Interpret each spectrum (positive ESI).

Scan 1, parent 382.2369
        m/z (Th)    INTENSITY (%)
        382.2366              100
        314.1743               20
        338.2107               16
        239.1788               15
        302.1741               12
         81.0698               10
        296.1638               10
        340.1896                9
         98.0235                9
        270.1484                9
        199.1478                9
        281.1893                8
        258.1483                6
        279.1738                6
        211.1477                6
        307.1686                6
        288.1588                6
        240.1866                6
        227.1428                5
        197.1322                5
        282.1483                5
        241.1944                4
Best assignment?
Composition C24H32NO3+; not identified further. tR 7.4 min.
Peak assignments: 382.2366 precursor; 340.1896 C21H26NO3+ (C3H6 lost); 338.2107 C22H28NO2+ (C2H4O lost); 314.1743 C19H24NO3+ (C5H8 lost); 307.1686 C21H23O2+ (C3H9NO lost); 302.1741 C18H24NO3+ (C6H8 lost); 296.1638 C19H22NO2+ (C5H10O lost); 288.1588 C17H22NO3+ (C7H10 lost); 282.1483 C18H20NO2+; 281.1893 C20H25O+; 279.1738 C20H23O+; 270.1484 C17H20NO2+; 258.1483 C16H20NO2+; 241.1944 C18H25+; 240.1866 C18H24+•; 239.1788 C18H23+; 227.1428 C16H19O+; 211.1477 C16H19+; 199.1478 C15H19+; 197.1322 C15H17+; 98.0235 C4H4NO2+; 81.0698 C6H9+

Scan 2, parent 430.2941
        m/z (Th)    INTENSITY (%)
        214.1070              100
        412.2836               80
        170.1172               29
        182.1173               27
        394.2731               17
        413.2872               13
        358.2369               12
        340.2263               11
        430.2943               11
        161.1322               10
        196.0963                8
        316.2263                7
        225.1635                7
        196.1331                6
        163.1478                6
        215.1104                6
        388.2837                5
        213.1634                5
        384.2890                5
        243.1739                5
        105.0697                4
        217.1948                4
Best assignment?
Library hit: CCC(C)c1c(O)c(C(=O)C2C3C(C)CC(C)CC3C=CC2C2(C)OC2C)c(O)n1C; C26H39NO4; [M+H]+. tR 7.4 min.
Peak assignments: 430.2943 precursor; 412.2836 C26H38NO3+ (H2O lost); 394.2731 C26H36NO2+ (2 H2O lost); 388.2837 C24H38NO3+ (C2H2O lost); 384.2890 C25H38NO2+ (CH2O2 lost); 358.2369 C22H32NO3+ (C4H8O lost); 340.2263 C22H30NO2+ (C4H10O2 lost); 316.2263 C20H30NO2+; 243.1739 C17H23O+; 225.1635 C17H21+; 217.1948 C16H25+; 214.1070 C10H16NO4+; 213.1634 C16H21+; 196.1331 C11H18NO2+; 196.0963 C10H14NO3+; 182.1173 C10H16NO2+; 170.1172 C9H16NO2+; 163.1478 C12H19+; 161.1322 C12H17+; 105.0697 C8H9+

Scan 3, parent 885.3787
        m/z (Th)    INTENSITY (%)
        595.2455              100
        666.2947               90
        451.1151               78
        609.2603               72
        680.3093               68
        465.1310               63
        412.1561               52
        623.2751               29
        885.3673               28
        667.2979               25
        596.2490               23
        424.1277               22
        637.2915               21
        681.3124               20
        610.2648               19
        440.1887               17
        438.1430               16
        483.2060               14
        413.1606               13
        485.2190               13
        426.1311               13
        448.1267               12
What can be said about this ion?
Unassigned. tR 7.4 min.

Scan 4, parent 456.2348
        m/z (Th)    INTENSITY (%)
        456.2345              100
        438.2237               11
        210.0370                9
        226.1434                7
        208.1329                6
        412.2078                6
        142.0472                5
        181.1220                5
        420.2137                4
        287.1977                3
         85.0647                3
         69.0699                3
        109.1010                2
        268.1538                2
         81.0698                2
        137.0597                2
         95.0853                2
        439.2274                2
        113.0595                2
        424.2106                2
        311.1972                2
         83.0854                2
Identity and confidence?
Likely formula C24H35NO6 ([M+Na]+, ion C24H35NNaO6+). tR 7.4 min.
Peak assignments: 456.2345 precursor; 438.2237 C24H33NNaO5+ (H2O lost); 412.2078 C22H31NNaO5+ (C2H4O lost); 311.1972 C19H28NaO2+; 287.1977 C17H28NaO2+; 268.1538 C14H22NO4+; 226.1434 C12H20NO3+; 210.0370 C7H9NNaO5+; 208.1329 C12H18NO2+; 181.1220 C11H17O2+; 142.0472 C4H9NNaO3+; 137.0597 C8H9O2+; 113.0595 C6H9O2+; 109.1010 C8H13+; 95.0853 C7H11+; 85.0647 C5H9O+; 83.0854 C6H11+; 81.0698 C6H9+; 69.0699 C5H9+

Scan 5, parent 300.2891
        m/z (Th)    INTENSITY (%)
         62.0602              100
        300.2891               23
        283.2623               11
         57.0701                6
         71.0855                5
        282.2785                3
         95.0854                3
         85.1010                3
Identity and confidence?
C18H37NO2, seen as [M+H]+. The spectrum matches Palmitoylethanolamide, CCCCCCCCCCCCCCCC(=O)NCCO (MSI level 2). Lipid shorthand: NAE 16:0. The spectrum does not place double bonds or branches. Compound class: Organic acids and derivatives / Carboximidic acids and derivatives. tR 7.4 min.
Peak assignments: 300.2891 precursor; 283.2623 C18H35O2+ (NH3 lost); 282.2785 C18H36NO+ (H2O lost); 95.0854 C7H11+; 85.1010 C6H13+; 71.0855 C5H11+; 62.0602 C2H8NO+; 57.0701 C4H9+

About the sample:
Organism: Alternaria
MS platform: Q Exactive
Preparation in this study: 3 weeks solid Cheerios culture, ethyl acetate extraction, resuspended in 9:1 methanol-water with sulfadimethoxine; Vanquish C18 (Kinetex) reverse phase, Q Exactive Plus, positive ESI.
Material: fungal culture extract
Extract: ethyl acetate
Time: 3 weeks
Method: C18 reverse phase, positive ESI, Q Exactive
Dataset: Chemical and Genetic Fungal Diversity
MassIVE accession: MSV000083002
